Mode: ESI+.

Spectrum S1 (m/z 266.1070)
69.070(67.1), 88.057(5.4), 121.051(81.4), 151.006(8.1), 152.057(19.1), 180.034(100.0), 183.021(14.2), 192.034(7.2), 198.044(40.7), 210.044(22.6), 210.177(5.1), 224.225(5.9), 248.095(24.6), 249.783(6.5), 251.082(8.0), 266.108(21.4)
C11H16N5OS+; most likely C11H15N5OS as [M+H]+. No structure assigned. tR 386 s.
Structure candidates for C11H15N5OS [M+H]+, most likely first: 21% CC(C)=CCNc1nc(S(C)=O)nc2nc[nH]c12 (in silico); 79% something else
Assigned peaks: 69.070 C5H9+; 121.051 C5H5N4+; 152.057 C5H6N5O+; 180.034 C6H6N5S+ loss of C5H10O; 183.021 C5H5N5OS+•; 192.034 C7H6N5S+ loss of C4H10O; 198.044 C6H8N5OS+ loss of C5H8; 210.044 C7H8N5OS+ loss of C4H8; 266.108 precursor

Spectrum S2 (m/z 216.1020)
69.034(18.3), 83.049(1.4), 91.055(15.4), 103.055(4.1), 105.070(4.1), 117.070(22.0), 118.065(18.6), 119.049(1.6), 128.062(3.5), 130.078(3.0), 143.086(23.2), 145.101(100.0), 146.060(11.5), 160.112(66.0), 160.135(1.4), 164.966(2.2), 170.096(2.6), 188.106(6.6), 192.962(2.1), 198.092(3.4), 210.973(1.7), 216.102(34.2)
The ion is C13H14NO2+. tR 398 s.
Assigned peaks: 69.034 C4H5O+; 91.055 C7H7+; 103.055 C8H7+; 105.070 C8H9+; 117.070 C9H9+ loss of C4H5NO2; 118.065 C8H8N+ loss of C5H6O2; 143.086 C11H11+ loss of C2H3NO2; 145.101 C11H13+ loss of C2HNO2; 146.060 C9H8NO+ loss of C4H6O; 160.112 C11H14N+ loss of C2O2; 216.102 precursor

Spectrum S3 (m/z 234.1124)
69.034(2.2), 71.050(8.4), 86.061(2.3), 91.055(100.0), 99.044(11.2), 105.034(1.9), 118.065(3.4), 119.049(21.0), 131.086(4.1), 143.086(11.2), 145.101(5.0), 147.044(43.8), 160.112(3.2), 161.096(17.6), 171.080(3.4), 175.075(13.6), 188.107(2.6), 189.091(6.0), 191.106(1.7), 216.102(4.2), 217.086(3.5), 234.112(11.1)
The ion is C13H16NO3+. tR 399 s.
Assigned peaks: 71.050 C4H7O+; 91.055 C7H7+; 99.044 C5H7O2+; 119.049 C8H7O+; 131.086 C10H11+; 143.086 C11H11+ loss of C2H5NO3; 145.101 C11H13+ loss of C2H3NO3; 147.044 C9H7O2+ loss of C4H9NO; 161.096 C11H13O+ loss of C2H3NO2; 175.075 C11H11O2+ loss of C2H5NO; 189.091 C12H13O2+ loss of CH3NO; 216.102 C13H14NO2+ loss of H2O; 234.112 precursor

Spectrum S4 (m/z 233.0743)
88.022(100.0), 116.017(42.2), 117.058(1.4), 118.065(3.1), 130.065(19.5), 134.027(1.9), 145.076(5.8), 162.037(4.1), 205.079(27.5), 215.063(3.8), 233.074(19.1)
C12H13N2OS+; most likely C12H12N2OS as [M+H]+. No structure assigned. tR 409 s.
Structure candidates for C12H12N2OS [M+H]+, most likely first: 8% O=C1NCCSC1c1c[nH]c2ccccc12 (in silico); 5% O=C1SCCNC1c1c[nH]c2ccccc12 (in silico); 4% O=CN1CCSC1c1c[nH]c2ccccc12 (in silico); 83% something else
Assigned peaks: 88.022 C3H6NS+; 116.017 C4H6NOS+; 130.065 C9H8N+; 145.076 C9H9N2+ loss of C3H4OS; 162.037 C9H8NS+ loss of C3H5NO; 205.079 C11H13N2S+ loss of CO; 233.074 precursor

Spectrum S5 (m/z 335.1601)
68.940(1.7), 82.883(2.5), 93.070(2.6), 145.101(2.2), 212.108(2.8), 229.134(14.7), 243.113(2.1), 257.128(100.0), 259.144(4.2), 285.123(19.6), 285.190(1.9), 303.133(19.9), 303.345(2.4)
C17H23N2O5+; most likely C17H22N2O5 as [M+H]+. No structure assigned. tR 409 s.
Assigned peaks: 229.134 C14H17N2O+; 257.128 C15H17N2O2+ loss of C2H6O3; 259.144 C15H19N2O2+ loss of C2H4O3

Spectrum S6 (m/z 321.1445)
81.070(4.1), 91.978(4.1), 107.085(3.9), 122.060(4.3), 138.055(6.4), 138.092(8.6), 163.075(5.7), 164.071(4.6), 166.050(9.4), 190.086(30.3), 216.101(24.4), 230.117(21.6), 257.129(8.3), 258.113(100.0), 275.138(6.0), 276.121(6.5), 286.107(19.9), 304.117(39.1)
The ion is C16H21N2O5+. tR 413 s.
Assigned peaks: 81.070 C6H9+; 122.060 C7H8NO+; 138.055 C7H8NO2+; 138.092 C8H12NO+; 163.075 C10H11O2+; 164.071 C9H10NO2+; 166.050 C8H8NO3+; 190.086 C11H12NO2+; 257.129 C15H17N2O2+ loss of CH2O2 + H2O; 258.113 C15H16NO3+ loss of CH5NO2; 286.107 C16H16NO4+ loss of H2O + NH3

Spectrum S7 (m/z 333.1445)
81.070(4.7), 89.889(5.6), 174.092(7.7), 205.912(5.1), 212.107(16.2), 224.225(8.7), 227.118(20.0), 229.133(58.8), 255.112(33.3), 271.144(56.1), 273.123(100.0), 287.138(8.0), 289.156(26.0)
C17H21N2O5+; most likely C17H20N2O5 as [M+H]+. No structure assigned. tR 418 s.
Structure candidates for C17H20N2O5 [M+H]+, most likely first: 15% CCC1=C(C)C(=O)NC1=Cc1[nH]c(C(=O)O)c(CCC(=O)O)c1C; 85% something else
Assigned peaks: 81.070 C6H9+; 174.092 C11H12NO+; 212.107 C14H14NO+; 227.118 C14H15N2O+; 229.133 C14H17N2O+; 271.144 C16H19N2O2+ loss of CH2O3; 273.123 C15H17N2O3+ loss of C2H4O2; 289.156 C16H21N2O3+ loss of CO2

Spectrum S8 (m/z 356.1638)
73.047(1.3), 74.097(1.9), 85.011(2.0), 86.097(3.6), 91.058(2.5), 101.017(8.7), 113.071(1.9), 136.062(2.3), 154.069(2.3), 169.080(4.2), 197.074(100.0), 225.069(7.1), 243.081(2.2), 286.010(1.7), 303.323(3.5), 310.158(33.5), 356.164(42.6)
C16H26N3O4S+; most likely C16H25N3O4S as [M+H]+. No structure assigned. Likely class: Carboxylic acids and derivatives. tR 419 s.
Assigned peaks: 101.017 C3H5N2S+; 169.080 C8H13N2S+; 197.074 C9H13N2OS+; 225.069 C10H13N2O2S+; 356.164 precursor

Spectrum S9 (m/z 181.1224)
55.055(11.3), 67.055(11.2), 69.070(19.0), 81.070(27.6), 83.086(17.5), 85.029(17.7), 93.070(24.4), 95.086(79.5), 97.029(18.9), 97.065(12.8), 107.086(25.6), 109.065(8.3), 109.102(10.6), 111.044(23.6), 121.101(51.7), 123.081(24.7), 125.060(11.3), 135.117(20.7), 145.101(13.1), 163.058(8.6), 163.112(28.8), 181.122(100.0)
The ion is C11H17O2+. tR 427 s.
Assigned peaks: 55.055 C4H7+; 67.055 C5H7+; 69.070 C5H9+; 81.070 C6H9+; 83.086 C6H11+ loss of C5H6O2; 85.029 C4H5O2+ loss of C7H12; 93.070 C7H9+ loss of C4H8O2; 95.086 C7H11+ loss of C4H6O2; 97.029 C5H5O2+ loss of C6H12; 97.065 C6H9O+ loss of C5H8O; 107.086 C8H11+ loss of C3H6O2; 109.065 C7H9O+ loss of C4H8O; 109.102 C8H13+ loss of C3H4O2; 111.044 C6H7O2+ loss of C5H10; 121.101 C9H13+ loss of C2H4O2; 123.081 C8H11O+ loss of C3H6O; 125.060 C7H9O2+ loss of C4H8; 135.117 C10H15+ loss of CH2O2; 145.101 C11H13+ loss of 2 H2O; 163.112 C11H15O+ loss of H2O; 181.122 precursor

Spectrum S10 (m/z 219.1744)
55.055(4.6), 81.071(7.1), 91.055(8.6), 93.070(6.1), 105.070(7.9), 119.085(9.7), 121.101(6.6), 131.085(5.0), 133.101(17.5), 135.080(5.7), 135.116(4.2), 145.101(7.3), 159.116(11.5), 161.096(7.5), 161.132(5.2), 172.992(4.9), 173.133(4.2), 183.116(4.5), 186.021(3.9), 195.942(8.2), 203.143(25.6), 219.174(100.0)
The ion is C15H23O+. tR 428 s.
Structure candidates for C15H24O2 [M+H-H2O]+, most likely first: 30% Geranyl tiglate, CC=C(C)C(=O)OCC=C(C)CCC=C(C)C; 9% 3,5-Di-tert-butyl-4-hydroxybenzyl alcohol, CC(C)(C)c1cc(CO)cc(C(C)(C)C)c1O; 7% 2,6-di-tert-butyl-4-methoxyphenol, COc1cc(C(C)(C)C)c(O)c(C(C)(C)C)c1; 54% something else
Assigned peaks: 55.055 C4H7+; 81.071 C6H9+; 91.055 C7H7+; 93.070 C7H9+; 105.070 C8H9+; 119.085 C9H11+; 121.101 C9H13+ loss of C6H10O; 131.085 C10H11+ loss of C5H12O; 133.101 C10H13+ loss of C5H10O; 135.080 C9H11O+ loss of C6H12; 135.116 C10H15+ loss of C5H8O; 145.101 C11H13+ loss of C4H10O; 159.116 C12H15+ loss of C3H8O; 161.096 C11H13O+ loss of C4H10; 161.132 C12H17+ loss of C3H6O; 173.133 C13H17+ loss of C2H6O; 203.143 C14H19O+ loss of CH4; 219.174 precursor

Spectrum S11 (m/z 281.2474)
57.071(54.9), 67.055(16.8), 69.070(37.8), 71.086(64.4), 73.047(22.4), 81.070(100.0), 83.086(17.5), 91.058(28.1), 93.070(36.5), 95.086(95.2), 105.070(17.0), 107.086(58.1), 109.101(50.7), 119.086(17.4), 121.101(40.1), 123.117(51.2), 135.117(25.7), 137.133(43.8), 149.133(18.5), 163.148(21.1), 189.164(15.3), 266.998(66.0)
The ion is C18H33O2+. tR 431 s.
Assigned peaks: 57.071 C4H9+; 67.055 C5H7+; 69.070 C5H9+; 71.086 C5H11+; 81.070 C6H9+; 83.086 C6H11+; 93.070 C7H9+; 95.086 C7H11+; 105.070 C8H9+; 107.086 C8H11+; 109.101 C8H13+; 119.086 C9H11+; 121.101 C9H13+; 123.117 C9H15+; 135.117 C10H15+; 137.133 C10H17+; 149.133 C11H17+; 163.148 C12H19+

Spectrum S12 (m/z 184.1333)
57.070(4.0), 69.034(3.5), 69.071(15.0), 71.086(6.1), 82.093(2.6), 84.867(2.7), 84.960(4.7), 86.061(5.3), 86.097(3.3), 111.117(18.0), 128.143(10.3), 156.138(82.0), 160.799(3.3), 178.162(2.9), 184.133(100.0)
The ion is C10H18NO2+. tR 432 s.
Structure candidates for C10H17NO2 [M+H]+, most likely first: 5% 3,3,4,4,5-pentamethylpiperidine-2,6-dione, CC1C(=O)NC(=O)C(C)(C)C1(C)C; 5% 4-butyl-3,3-dimethylpyrrolidine-2,5-dione, CCCCC1C(=O)NC(=O)C1(C)C; 4% Methyprylon, CCC1(CC)C(=O)NCC(C)C1=O; 3% CCC1(CC)C(=O)NC(=O)C1(C)C (in silico); 83% something else
Assigned peaks: 57.070 C4H9+; 69.034 C4H5O+; 69.071 C5H9+; 71.086 C5H11+; 86.061 C4H8NO+ loss of C6H10O; 86.097 C5H12N+ loss of C5H6O2; 111.117 C8H15+ loss of C2H3NO2; 128.143 C8H18N+ loss of C2O2; 156.138 C9H18NO+ loss of CO; 184.133 precursor

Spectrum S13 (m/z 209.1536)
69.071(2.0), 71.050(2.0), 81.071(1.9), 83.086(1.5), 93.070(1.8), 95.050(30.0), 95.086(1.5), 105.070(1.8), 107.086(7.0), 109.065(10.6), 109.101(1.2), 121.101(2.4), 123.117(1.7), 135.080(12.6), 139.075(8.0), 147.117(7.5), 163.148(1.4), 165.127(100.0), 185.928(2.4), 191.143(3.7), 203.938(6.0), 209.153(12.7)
The ion is C13H21O2+. tR 433 s.
Assigned peaks: 95.050 C6H7O+; 107.086 C8H11+; 109.065 C7H9O+; 135.080 C9H11O+ loss of C4H10O; 139.075 C8H11O2+ loss of C5H10; 147.117 C11H15+ loss of C2H6O2; 165.127 C11H17O+ loss of C2H4O; 209.153 precursor

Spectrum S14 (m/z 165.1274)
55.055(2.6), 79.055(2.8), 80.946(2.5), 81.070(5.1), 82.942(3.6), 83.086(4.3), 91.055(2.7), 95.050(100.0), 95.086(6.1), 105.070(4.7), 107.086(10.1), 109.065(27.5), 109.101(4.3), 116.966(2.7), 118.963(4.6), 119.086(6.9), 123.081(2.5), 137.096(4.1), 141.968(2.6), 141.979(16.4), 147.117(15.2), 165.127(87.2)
The ion is C11H17O+. tR 433 s.
Assigned peaks: 81.070 C6H9+ loss of C5H8O; 83.086 C6H11+ loss of C5H6O; 95.050 C6H7O+ loss of C5H10; 95.086 C7H11+ loss of C4H6O; 105.070 C8H9+ loss of C3H8O; 107.086 C8H11+ loss of C3H6O; 109.065 C7H9O+ loss of C4H8; 109.101 C8H13+ loss of C3H4O; 119.086 C9H11+ loss of C2H6O; 137.096 C9H13O+ loss of C2H4; 147.117 C11H15+ loss of H2O; 165.127 precursor

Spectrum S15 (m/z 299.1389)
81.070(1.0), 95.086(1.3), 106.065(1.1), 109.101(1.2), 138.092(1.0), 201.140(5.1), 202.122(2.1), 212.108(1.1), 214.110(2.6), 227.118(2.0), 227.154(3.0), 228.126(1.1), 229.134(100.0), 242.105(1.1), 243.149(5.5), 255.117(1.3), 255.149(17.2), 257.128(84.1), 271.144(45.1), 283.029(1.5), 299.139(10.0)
The ion is C17H19N2O3+. tR 434 s.
Assigned peaks: 201.140 C13H17N2+ loss of C4H2O3; 229.134 C14H17N2O+ loss of C3H2O2; 243.149 C15H19N2O+ loss of C2O2; 257.128 C15H17N2O2+ loss of C2H2O; 271.144 C16H19N2O2+ loss of CO; 299.139 precursor

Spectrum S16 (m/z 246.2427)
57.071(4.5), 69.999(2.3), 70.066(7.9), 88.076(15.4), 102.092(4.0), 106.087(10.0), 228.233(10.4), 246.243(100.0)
The ion is C14H32NO2+. tR 434 s.
Assigned peaks: 57.071 C4H9+; 228.233 C14H30NO+ loss of H2O; 246.243 precursor

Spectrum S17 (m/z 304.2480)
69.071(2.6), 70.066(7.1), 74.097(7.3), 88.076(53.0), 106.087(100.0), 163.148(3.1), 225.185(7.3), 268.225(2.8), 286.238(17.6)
C16H34NO4+; most likely C16H33NO4 as [M+H]+. No structure assigned. tR 434 s.
Structure candidates for C16H33NO4 [M+H]+, most likely first: 11% O=C(CCCCCCCCCCCO)N(CCO)CCO (in silico); 3% O=C(CCCCCCCCCCCO)OCCNCCO (in silico); 86% something else
Assigned peaks: 70.066 C4H8N+; 74.097 C4H12N+; 88.076 C4H10NO+; 106.087 C4H12NO2+; 225.185 C14H25O2+ loss of C2H9NO2; 286.238 C16H32NO3+ loss of H2O

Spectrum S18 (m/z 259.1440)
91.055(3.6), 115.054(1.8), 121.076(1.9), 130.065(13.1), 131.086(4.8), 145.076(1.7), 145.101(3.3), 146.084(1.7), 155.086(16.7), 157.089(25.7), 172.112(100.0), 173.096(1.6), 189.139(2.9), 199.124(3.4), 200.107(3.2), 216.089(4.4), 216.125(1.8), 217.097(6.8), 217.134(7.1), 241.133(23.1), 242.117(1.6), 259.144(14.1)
C15H19N2O2+; most likely C15H18N2O2 as [M+H]+. No structure assigned. tR 436 s.
Assigned peaks: 130.065 C9H8N+; 131.086 C10H11+; 155.086 C12H11+; 157.089 C11H11N+•; 172.112 C12H14N+ loss of C3H5NO2; 217.097 C12H13N2O2+ loss of C3H6; 217.134 C13H17N2O+ loss of C2H2O; 241.133 C15H17N2O+ loss of H2O; 259.144 precursor

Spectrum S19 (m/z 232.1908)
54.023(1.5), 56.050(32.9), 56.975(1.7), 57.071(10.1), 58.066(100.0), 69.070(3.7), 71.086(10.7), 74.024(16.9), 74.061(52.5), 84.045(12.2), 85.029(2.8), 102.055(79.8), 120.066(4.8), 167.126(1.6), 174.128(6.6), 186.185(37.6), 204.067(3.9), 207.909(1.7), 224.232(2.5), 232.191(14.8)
C12H26NO3+; most likely C12H25NO3 as [M+H]+. No structure assigned. Likely class: Carboxylic acids and derivatives. tR 440 s.
Structure candidates for C12H25NO3 [M+H]+, most likely first: 41% 2-amino-4-octoxybutanoic acid, CCCCCCCCOCCC(N)C(=O)O; 59% something else
Assigned peaks: 56.050 C3H6N+; 57.071 C4H9+; 58.066 C3H8N+; 71.086 C5H11+; 74.024 C2H4NO2+; 74.061 C3H8NO+; 84.045 C4H6NO+; 102.055 C4H8NO2+; 120.066 C4H10NO3+; 186.185 C11H24NO+ loss of CH2O2; 232.191 precursor

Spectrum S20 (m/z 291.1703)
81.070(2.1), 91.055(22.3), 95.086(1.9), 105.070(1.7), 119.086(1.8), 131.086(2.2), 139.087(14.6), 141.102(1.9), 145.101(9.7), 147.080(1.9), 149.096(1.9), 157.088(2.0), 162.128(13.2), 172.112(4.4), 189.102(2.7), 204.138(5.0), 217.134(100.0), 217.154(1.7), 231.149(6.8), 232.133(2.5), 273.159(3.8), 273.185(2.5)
C16H23N2O3+; most likely C16H22N2O3 as [M+H]+. No structure assigned. tR 441 s.
Assigned peaks: 91.055 C7H7+; 139.087 C7H11N2O+; 145.101 C11H13+; 162.128 C11H16N+; 172.112 C12H14N+; 204.138 C13H18NO+ loss of C3H5NO2; 217.134 C13H17N2O+ loss of C3H6O2; 231.149 C14H19N2O+ loss of C2H4O2

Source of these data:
Organism or sample type: Oscillatoria acuminata PCC 6304
Acquired on: Q Exactive HF
Extract: solid phase extraction
Material: culture supernatant
Setting: shaking flask culture
Study: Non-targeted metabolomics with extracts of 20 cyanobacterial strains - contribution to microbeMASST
Keywords: Cyanobacteria, Non-targeted metabolomics
Accession: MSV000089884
